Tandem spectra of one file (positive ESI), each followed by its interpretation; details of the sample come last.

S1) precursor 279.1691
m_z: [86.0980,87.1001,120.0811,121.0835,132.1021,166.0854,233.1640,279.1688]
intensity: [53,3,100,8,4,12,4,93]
annotation: [null,null,"C8H10N+",null,null,"C9H12NO2+","C14H21N2O+ (CH2O2 lost)","C15H23N2O3+ precursor"]
Call: The ion is C15H23N2O3+. Class: Carboxylic acids and derivatives. Confidence 1.00. Retention 152 s.

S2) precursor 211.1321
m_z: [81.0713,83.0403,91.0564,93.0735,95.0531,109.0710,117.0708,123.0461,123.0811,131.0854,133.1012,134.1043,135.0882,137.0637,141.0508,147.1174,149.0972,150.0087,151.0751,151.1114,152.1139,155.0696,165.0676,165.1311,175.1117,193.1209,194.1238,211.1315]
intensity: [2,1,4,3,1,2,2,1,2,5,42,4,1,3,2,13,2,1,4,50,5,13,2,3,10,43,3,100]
annotation: [null,null,null,null,null,null,null,null,null,"C10H11+ (C2H8O3 lost)","C10H13+ (C2H6O3 lost)",null,null,null,null,"C11H15+ (CH2O2 + H2O lost)",null,null,"C9H11O2+ (C3H8O lost)","C10H15O+ (C2H4O2 lost)",null,"C8H11O3+ (C4H8 lost)",null,null,"C12H15O+ (2 H2O lost)",null,null,"C12H19O3+ precursor"]
Call: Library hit: Jasmonic acid; C12H18O3; [M+H]+; C(=O)(O)CC1CCC(=O)C1CC=CCC. (Lipids and lipid-like molecules / Fatty Acyls). Retention 154 s.

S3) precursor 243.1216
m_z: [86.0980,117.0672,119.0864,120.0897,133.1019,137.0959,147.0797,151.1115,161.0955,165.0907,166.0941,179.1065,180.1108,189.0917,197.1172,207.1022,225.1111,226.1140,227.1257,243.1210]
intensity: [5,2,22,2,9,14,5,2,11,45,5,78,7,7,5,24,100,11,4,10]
annotation: [null,null,"C9H11+",null,"C10H13+","C9H13O+","C10H11O+ (C2H8O4 lost)",null,"C11H13O+ (CH6O4 lost)","C10H13O2+ (C2H6O3 lost)",null,"C11H15O2+ (CH2O2 + H2O lost)",null,"C12H13O2+ (3 H2O lost)","C11H17O3+ (CH2O2 lost)","C12H15O3+ (2 H2O lost)","C12H17O4+ (H2O lost)",null,null,"C12H19O5+ precursor"]
Call: Likely formula C12H18O5 ([M+H]+, ion C12H19O5+). Confidence 0.99. Retention 154 s.
Chance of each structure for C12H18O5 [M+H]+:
  O=C(O)CCC12CCCCC1(O)OC(=O)CC2 0.10
  O=C(O)CCC1(CCC(=O)O)CCCCC1=O 0.09
  O=C(O)CCCCC1C(=O)CCC1CC(=O)O (in silico) 0.07
  CC1CCC(CC(=O)O)C(CCC(=O)O)C1=O 0.05
  3-[3-(2-carboxyethyl)-2-oxocyclohexyl]propanoic acid, O=C(O)CCC1CCCC(CCC(=O)O)C1=O 0.04
  not listed 0.65

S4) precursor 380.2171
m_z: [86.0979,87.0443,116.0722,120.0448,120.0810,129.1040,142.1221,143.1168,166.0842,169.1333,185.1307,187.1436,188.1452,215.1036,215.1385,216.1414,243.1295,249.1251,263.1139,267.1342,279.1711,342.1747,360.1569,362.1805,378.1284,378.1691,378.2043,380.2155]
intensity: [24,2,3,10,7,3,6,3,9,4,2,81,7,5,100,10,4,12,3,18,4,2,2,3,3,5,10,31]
annotation: [null,null,null,"C7H6NO+","C8H10N+",null,"C8H16NO+",null,null,null,null,"C9H19N2O2+",null,"C9H15N2O4+","C10H19N2O3+",null,null,"C16H15N3+•",null,"C13H19N2O4+",null,null,null,null,null,null,null,"C19H30N3O5+ precursor"]
Call: Likely formula C19H29N3O5 ([M+H]+, ion C19H30N3O5+). Class: Polypeptides. Confidence 0.93. Retention 161 s.

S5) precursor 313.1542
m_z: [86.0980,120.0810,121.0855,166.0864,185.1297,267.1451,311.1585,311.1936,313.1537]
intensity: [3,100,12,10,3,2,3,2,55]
annotation: [null,"C8H10N+",null,"C9H12NO2+",null,null,null,null,"C18H21N2O3+ precursor"]
Call: Phe-Phe, NC(Cc1ccccc1)C(=O)NC(Cc1ccccc1)C(=O)O or a close isomer (C18H20N2O3, [M+H]+). Class: Carboxylic acids and derivatives. Confidence 0.93. Retention 162 s.
Chance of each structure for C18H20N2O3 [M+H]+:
  Phe-Phe, NC(Cc1ccccc1)C(=O)NC(Cc1ccccc1)C(=O)O 0.93
  not listed 0.07

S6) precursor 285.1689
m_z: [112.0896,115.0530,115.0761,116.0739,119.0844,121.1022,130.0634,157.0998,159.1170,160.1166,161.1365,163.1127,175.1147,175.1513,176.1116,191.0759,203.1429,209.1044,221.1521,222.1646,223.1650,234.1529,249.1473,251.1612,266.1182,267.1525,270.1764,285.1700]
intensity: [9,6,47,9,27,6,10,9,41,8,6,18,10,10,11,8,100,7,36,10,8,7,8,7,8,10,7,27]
annotation: [null,null,"C6H11O2+",null,null,null,null,null,"C12H15+",null,null,"C11H15O+",null,null,null,null,"C14H19O+ (CH6O4 lost)",null,null,null,null,null,"C15H21O3+ (2 H2O lost)",null,null,null,null,"C15H25O5+ precursor"]
Call: The ion is C15H25O5+. Class: Prenol lipids. Confidence 0.98. Retention 166 s.

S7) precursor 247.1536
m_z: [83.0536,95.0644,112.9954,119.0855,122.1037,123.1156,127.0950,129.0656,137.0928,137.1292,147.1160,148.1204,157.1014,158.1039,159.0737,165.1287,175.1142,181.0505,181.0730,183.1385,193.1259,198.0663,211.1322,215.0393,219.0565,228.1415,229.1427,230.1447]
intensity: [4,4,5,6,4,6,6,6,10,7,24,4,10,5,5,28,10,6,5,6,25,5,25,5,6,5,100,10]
annotation: [null,null,null,"C9H11+",null,null,null,null,null,null,"C11H15+",null,"C12H13+ (H10O5 lost)",null,null,null,null,null,null,"C11H19O2+ (CH2O2 + H2O lost)",null,null,"C12H19O3+ (2 H2O lost)",null,null,null,"C12H21O4+ (H2O lost)",null]
Call: The ion is C12H23O5+. Another ion of the same compound would help confirm this. Confidence 0.97. Retention 198 s.

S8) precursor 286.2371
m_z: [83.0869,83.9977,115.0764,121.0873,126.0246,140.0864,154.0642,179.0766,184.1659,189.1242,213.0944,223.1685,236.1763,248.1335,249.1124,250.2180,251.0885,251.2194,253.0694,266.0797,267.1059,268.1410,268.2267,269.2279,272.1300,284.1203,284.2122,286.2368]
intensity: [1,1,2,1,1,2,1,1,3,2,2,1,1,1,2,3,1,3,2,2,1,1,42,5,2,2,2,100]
annotation: [null,null,null,null,null,null,null,null,null,null,null,null,null,null,null,null,null,null,null,null,null,null,"C16H30NO2+ (H2O lost)",null,null,null,null,"C16H32NO3+ precursor"]
Call: The ion is C16H32NO3+. Confidence 0.93. Retention 200 s.

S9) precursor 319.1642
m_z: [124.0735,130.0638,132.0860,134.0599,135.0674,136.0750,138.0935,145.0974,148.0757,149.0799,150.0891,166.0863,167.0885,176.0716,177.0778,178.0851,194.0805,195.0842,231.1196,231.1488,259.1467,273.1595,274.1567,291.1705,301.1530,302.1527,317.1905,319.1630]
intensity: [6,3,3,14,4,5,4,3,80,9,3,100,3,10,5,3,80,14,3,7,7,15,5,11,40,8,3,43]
annotation: [null,null,null,"C8H8NO+",null,"C8H10NO+",null,null,"C9H10NO+",null,null,"C9H12NO2+",null,null,null,null,"C10H12NO3+",null,null,"C14H19N2O+ (C3H4O3 lost)",null,"C16H21N2O2+ (CH2O2 lost)",null,"C16H23N2O3+ (CO lost)",null,null,null,"C17H23N2O4+ precursor"]
Call: The ion is C17H23N2O4+. Confidence 1.00. Retention 209 s.

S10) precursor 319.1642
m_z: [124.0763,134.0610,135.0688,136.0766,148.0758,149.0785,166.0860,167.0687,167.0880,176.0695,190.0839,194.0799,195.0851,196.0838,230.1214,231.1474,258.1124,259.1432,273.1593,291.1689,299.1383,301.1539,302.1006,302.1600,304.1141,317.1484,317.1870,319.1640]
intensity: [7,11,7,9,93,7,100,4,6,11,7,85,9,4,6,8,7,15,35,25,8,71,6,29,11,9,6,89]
annotation: ["C7H10NO+","C8H8NO+",null,"C8H10NO+","C9H10NO+",null,"C9H12NO2+",null,null,null,null,null,null,null,null,null,"C15H16NO3+ (C2H7NO lost)","C15H19N2O2+ (C2H4O2 lost)","C16H21N2O2+ (CH2O2 lost)","C16H23N2O3+ (CO lost)",null,"C17H21N2O3+ (H2O lost)",null,null,null,null,null,"C17H23N2O4+ precursor"]
Call: Likely formula C17H22N2O4 ([M+H]+, ion C17H23N2O4+). Confidence 0.94. Retention 210 s.

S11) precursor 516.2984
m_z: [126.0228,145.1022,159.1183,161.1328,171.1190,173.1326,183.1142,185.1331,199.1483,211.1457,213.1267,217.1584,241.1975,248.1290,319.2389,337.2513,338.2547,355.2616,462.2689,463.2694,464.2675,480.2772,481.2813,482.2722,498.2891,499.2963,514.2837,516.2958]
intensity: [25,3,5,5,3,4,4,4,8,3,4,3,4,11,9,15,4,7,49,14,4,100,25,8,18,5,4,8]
annotation: ["C2H8NO3S+",null,null,null,null,null,null,null,null,null,null,null,null,null,null,"C24H33O+",null,"C24H35O2+","C26H40NO4S+ (3 H2O lost)",null,"C22H42NO7S+ (C4H4 lost)","C26H42NO5S+ (2 H2O lost)",null,null,"C26H44NO6S+ (H2O lost)",null,null,"C26H46NO7S+ precursor"]
Call: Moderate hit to taurohyocholic acid, O=S(=O)(O)CCNC(=O)CCC(C)C1CCC2C3C(O)C(O)C4CC(O)CCC4(C)C3CCC12C; C26H45NO7S as [M+H]+. The formula is firmer than the structure. Alternative with the same formula: Taurocholic acid (CC(CCC(O)=NCCS(=O)(=O)O)C1CCC2C3C(O)CC4CC(O)CCC4(C)C3CC(O)C12C). Compound class: Lipids and lipid-like molecules > Steroids and steroid derivatives. Retention 226 s.

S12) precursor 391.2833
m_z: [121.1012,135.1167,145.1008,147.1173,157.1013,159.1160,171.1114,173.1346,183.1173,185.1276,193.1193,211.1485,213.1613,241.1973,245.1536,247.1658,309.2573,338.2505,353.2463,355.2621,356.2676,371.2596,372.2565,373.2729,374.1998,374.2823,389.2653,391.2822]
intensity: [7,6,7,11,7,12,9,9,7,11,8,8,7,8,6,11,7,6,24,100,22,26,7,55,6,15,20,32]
annotation: ["C9H13+","C10H15+","C11H13+","C11H15+","C12H13+","C12H15+",null,null,"C14H15+",null,null,"C16H19+",null,null,"C16H21O2+",null,"C23H33+ (CH6O4 lost)",null,null,"C24H35O2+ (2 H2O lost)",null,null,null,"C24H37O3+ (H2O lost)",null,"C24H38O3+•",null,"C24H39O4+ precursor"]
Call: The ion is C24H39O4+. Class: Steroids and steroid derivatives. Confidence 1.00. Retention 277 s.

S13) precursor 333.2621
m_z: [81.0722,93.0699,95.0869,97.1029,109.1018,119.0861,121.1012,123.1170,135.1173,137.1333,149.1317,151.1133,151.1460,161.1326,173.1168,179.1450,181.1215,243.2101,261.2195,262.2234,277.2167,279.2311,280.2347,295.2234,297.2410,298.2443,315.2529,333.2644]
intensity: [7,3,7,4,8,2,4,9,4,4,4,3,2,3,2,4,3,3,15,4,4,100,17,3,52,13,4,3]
annotation: [null,null,null,null,"C8H13+",null,"C9H13+","C9H15+",null,"C10H17+","C11H17+",null,null,null,null,null,null,null,null,null,null,"C18H31O2+ (3 H2O lost)",null,null,"C18H33O3+ (2 H2O lost)",null,null,"C18H37O5+ precursor"]
Call: Likely formula C18H36O5 ([M+H]+, ion C18H37O5+). Class: Fatty Acyls. Confidence 0.99. Retention 282 s.

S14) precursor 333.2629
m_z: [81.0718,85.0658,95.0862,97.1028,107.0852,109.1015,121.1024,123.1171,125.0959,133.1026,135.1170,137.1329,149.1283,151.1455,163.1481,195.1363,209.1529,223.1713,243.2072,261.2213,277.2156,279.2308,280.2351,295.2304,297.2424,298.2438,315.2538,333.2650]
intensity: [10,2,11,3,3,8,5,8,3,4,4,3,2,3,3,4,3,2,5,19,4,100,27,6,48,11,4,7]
annotation: [null,null,"C7H11+",null,null,"C8H13+",null,"C9H15+",null,null,"C10H15+",null,null,null,null,null,null,null,null,"C18H29O+ (H8O4 lost)",null,"C18H31O2+ (3 H2O lost)",null,null,"C18H33O3+ (2 H2O lost)",null,null,"C18H37O5+ precursor"]
Call: Likely formula C18H36O5 ([M+H]+, ion C18H37O5+). Class: Fatty Acyls. Confidence 0.98. Retention 283 s.

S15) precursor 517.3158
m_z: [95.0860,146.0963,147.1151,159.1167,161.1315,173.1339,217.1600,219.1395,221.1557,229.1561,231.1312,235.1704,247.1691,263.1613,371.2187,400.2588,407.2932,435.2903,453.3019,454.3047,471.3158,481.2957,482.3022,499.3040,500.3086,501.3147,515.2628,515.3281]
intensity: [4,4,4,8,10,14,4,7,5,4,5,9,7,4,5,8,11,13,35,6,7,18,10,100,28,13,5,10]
annotation: ["C7H11+",null,null,"C12H15+","C12H17+",null,null,null,null,null,null,"C15H23O2+","C16H23O2+",null,null,null,"C28H39O2+","C29H39O3+ (CH6O4 lost)","C29H41O4+ (CH2O2 + H2O lost)",null,null,"C30H41O5+ (2 H2O lost)","C30H42O5+•","C30H43O6+ (H2O lost)",null,null,null,null]
Call: Likely formula C30H44O7 ([M+H]+, ion C30H45O7+). Confidence 0.95. Retention 315 s.

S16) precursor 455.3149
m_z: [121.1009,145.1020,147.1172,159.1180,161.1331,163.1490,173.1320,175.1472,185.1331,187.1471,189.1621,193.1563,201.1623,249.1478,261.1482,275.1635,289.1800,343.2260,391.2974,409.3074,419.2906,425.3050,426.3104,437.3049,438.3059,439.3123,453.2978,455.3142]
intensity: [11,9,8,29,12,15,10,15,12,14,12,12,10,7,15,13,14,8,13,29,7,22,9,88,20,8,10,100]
annotation: ["C9H13+","C11H13+","C11H15+",null,"C12H17+","C12H19+","C13H17+","C13H19+","C14H17+",null,null,null,null,"C15H21O3+","C16H21O3+","C17H23O3+","C18H25O3+","C22H31O3+",null,null,null,"C28H41O3+ (CH2O lost)",null,"C29H41O3+ (H2O lost)",null,null,null,"C29H43O4+ precursor"]
Call: The ion is C29H43O4+. Confidence 1.00. Retention 329 s.

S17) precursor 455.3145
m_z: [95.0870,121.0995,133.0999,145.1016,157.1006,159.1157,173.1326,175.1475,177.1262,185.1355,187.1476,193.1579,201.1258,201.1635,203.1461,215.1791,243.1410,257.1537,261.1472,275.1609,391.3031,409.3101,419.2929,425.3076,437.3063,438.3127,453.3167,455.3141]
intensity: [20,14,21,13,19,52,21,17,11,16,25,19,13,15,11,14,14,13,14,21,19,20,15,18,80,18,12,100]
annotation: [null,null,null,"C11H13+","C12H13+",null,"C13H17+","C13H19+",null,null,"C14H19+","C13H21O+",null,"C15H21+",null,"C16H23+",null,"C17H21O2+",null,null,null,"C28H41O2+ (CH2O2 lost)","C29H39O2+ (2 H2O lost)",null,"C29H41O3+ (H2O lost)","C29H42O3+•",null,"C29H43O4+ precursor"]
Call: The ion is C29H43O4+. Confidence 1.00. Retention 330 s.

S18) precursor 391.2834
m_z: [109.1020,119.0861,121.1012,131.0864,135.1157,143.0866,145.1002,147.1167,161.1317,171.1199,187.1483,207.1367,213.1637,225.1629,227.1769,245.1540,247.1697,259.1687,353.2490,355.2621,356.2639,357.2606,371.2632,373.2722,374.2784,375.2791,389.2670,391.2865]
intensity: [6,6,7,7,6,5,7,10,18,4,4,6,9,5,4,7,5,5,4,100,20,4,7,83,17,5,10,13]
annotation: ["C8H13+","C9H11+","C9H13+","C10H11+",null,null,"C11H13+","C11H15+","C12H17+",null,"C14H19+",null,"C16H21+",null,null,"C16H21O2+","C16H23O2+","C17H23O2+",null,"C24H35O2+ (2 H2O lost)",null,null,null,"C24H37O3+ (H2O lost)",null,null,null,"C24H39O4+ precursor"]
Call: The ion is C24H39O4+. Class: Steroids and steroid derivatives. Confidence 1.00. Retention 334 s.

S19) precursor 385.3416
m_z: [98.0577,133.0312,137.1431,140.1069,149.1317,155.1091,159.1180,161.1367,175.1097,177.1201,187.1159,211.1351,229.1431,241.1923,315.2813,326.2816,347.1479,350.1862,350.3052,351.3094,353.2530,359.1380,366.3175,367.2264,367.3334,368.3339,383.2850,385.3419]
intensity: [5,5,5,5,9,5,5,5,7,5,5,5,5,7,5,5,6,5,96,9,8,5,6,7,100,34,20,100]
annotation: [null,null,null,"C8H14NO+","C11H17+",null,null,null,null,null,null,null,null,null,null,null,null,null,"C22H40NO2+ (H2O + NH3 lost)",null,null,null,null,null,"C22H43N2O2+ (H2O lost)",null,null,"C22H45N2O3+ precursor"]
Call: The ion is C22H45N2O3+. Confidence 0.92. Retention 334 s.

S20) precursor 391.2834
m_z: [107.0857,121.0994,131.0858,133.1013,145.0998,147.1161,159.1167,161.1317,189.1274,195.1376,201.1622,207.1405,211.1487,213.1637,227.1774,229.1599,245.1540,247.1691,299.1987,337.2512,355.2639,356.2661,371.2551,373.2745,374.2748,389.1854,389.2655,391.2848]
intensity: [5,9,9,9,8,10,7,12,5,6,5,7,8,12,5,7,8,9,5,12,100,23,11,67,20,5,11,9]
annotation: ["C8H11+",null,"C10H11+","C10H13+",null,"C11H15+","C12H15+","C12H17+","C13H17O+","C12H19O2+",null,null,"C16H19+","C16H21+",null,null,"C16H21O2+","C16H23O2+",null,"C24H33O+ (3 H2O lost)","C24H35O2+ (2 H2O lost)",null,null,"C24H37O3+ (H2O lost)",null,null,null,"C24H39O4+ precursor"]
Call: The ion is C24H39O4+. Class: Steroids and steroid derivatives. Confidence 1.00. Retention 335 s.

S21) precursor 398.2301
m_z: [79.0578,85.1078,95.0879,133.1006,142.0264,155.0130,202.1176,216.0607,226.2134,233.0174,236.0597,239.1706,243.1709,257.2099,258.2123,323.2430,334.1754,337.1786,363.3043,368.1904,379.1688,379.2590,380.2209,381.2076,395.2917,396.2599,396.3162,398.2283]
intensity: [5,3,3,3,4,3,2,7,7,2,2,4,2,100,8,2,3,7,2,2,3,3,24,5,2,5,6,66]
annotation: [null,null,null,null,"C2H9NO4P+",null,null,null,null,null,null,null,null,"C15H29O3+",null,null,null,"C15H30O6P+ (C2H7NO lost)",null,null,null,null,"C17H35NO6P+ (H2O lost)",null,null,null,null,"C17H37NO7P+ precursor"]
Call: Lipid: LPE 12:0 (C17H36NO7P, [M+H]+). The spectrum gives chain length, not branching or attachment site. Retention 341 s.

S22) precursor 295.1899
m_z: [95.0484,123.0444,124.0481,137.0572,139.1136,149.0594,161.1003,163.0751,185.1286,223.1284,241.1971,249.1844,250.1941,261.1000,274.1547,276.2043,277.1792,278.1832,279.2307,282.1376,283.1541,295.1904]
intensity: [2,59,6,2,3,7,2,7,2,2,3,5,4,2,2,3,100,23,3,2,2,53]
annotation: [null,"C7H7O2+",null,null,null,"C9H9O2+",null,"C10H11O2+",null,null,null,"C16H25O2+ (CH2O2 lost)",null,null,null,null,"C17H25O3+ (H2O lost)",null,null,null,null,"C17H27O4+ precursor"]
Call: Likely formula C17H26O4 ([M+H]+, ion C17H27O4+). Confidence 0.94. Retention 342 s.
Chance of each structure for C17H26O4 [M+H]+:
  O=C(O)CCCCCCCCCCc1cc(O)cc(O)c1 (in silico) 0.20
  11-(3,4-dihydroxyphenyl)undecanoic acid, O=C(O)CCCCCCCCCCc1ccc(O)c(O)c1 0.04
  not listed 0.76

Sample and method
Species: Mus musculus
Acquired on: maXis
Preparation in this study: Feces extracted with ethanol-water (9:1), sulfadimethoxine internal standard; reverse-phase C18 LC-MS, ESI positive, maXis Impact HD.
Sample metadata: extract: ethanol-water (9:1); strain: FVB; time: 2-3 months; treatment: normal chow diet; material: feces; method: reverse phase C18, ESI positive, maXis Impact HD; antibiotics: none
Project: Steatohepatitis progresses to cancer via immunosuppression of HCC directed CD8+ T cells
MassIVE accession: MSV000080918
